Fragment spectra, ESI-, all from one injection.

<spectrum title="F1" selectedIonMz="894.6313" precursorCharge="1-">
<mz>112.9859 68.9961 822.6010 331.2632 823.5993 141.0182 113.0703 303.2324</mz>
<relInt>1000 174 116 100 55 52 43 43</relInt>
<label>"C2F3O2-" "CF3-" "" "" "" "" "" ""</label>
</spectrum>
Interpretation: The ion is C48H87F3NO10-. Another ion of the same compound would help confirm this. RT = 387 s Energy setting: 35.

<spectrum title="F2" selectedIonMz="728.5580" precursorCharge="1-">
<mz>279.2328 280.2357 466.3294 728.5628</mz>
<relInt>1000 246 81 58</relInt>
<label>"C18H31O2-" "" "C23H49NO6P-" "C41H79NO7P- (precursor)"</label>
</spectrum>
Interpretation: Ion C41H79NO7P-, likely [M-H]- of C41H80NO7P; structure open. Class: Glycerophospholipids. RT = 388 s Energy setting: 35.

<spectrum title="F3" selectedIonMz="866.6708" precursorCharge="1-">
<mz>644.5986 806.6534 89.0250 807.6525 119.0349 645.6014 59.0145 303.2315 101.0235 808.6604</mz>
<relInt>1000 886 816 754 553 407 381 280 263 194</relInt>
<label>"C42H78NO3-" "C48H88NO8- (loss of C2H4O2)" "C3H5O3-" "" "C4H7O4-" "" "C2H3O2-" "C20H31O2-" "C4H5O3-" "C48H90NO8- (loss of C2H2O2)"</label>
</spectrum>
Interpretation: The ion is C50H92NO10-. RT = 398 s Energy setting: 35.

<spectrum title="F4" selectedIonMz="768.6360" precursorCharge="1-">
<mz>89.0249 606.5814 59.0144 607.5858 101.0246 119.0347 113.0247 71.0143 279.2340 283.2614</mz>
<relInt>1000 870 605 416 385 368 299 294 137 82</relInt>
<label>"C3H5O3-" "C39H76NO3-" "C2H3O2-" "" "C4H5O3-" "C4H7O4-" "C5H5O3-" "C3H3O2-" "C18H31O2-" ""</label>
</spectrum>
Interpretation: Level 4: C45H87NO8 | [M-H]-. RT = 401 s Energy setting: 35.

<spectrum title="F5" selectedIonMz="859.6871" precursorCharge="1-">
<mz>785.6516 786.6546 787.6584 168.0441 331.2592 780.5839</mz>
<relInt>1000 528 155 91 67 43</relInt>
<label>"C45H90N2O6P- (loss of C3H6O2)" "" "" "" "" ""</label>
</spectrum>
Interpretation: [M+CH3COO]- of SM 41:1;O2, C46H93N2O6P. RT = 420 s Energy setting: 35.

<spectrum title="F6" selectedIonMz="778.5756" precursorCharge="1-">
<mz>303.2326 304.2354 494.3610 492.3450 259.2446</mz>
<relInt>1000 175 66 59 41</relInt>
<label>"C20H31O2-" "" "C25H53NO6P-" "C25H51NO6P-" "C19H31-"</label>
</spectrum>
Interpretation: Ion C45H81NO7P-, likely [M-H]- of C45H82NO7P; structure open. RT = 428 s Energy setting: 35.

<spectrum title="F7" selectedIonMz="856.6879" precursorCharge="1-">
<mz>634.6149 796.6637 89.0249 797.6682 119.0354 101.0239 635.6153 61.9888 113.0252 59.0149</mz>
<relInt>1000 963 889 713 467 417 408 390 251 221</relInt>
<label>"C41H80NO3-" "C47H90NO8- (loss of C2H4O2)" "C3H5O3-" "" "C4H7O4-" "C4H5O3-" "" "" "C5H5O3-" "C2H3O2-"</label>
</spectrum>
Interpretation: The ion is C49H94NO10-. RT = 438 s Energy setting: 35.

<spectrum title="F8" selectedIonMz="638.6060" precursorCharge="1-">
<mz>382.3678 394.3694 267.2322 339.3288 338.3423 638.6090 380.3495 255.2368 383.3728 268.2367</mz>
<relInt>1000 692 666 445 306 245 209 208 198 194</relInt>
<label>"C24H48NO2-" "C25H48NO2-" "C17H31O2-" "C22H43O2-" "C22H44NO-" "C40H80NO4- (precursor)" "" "" "" ""</label>
</spectrum>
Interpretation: [M-H]- of Cer 40:0;O3, C40H81NO4. Another ion of the same compound would help confirm this. RT = 449 s Energy setting: 35.

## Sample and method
Mass spectrometer: Agilent 6530 QTOF
Method: lipidomics, negative mode, reversed phase C18, Agilent 6530 QTOF
Run type: pooled QC
This injection: sample source: Serum; material: Blood (serum); chromatography: Reversed phase; Agilent ZORBAX Eclipse Plus C18 (50 x 2.1mm,1.8um)
Dataset: A multi-omic census reveals obesity-associated microRNA miR-let-7 as novel instigator of adipose mitochondrial dysfunction and of intergenerational metabolic decline.
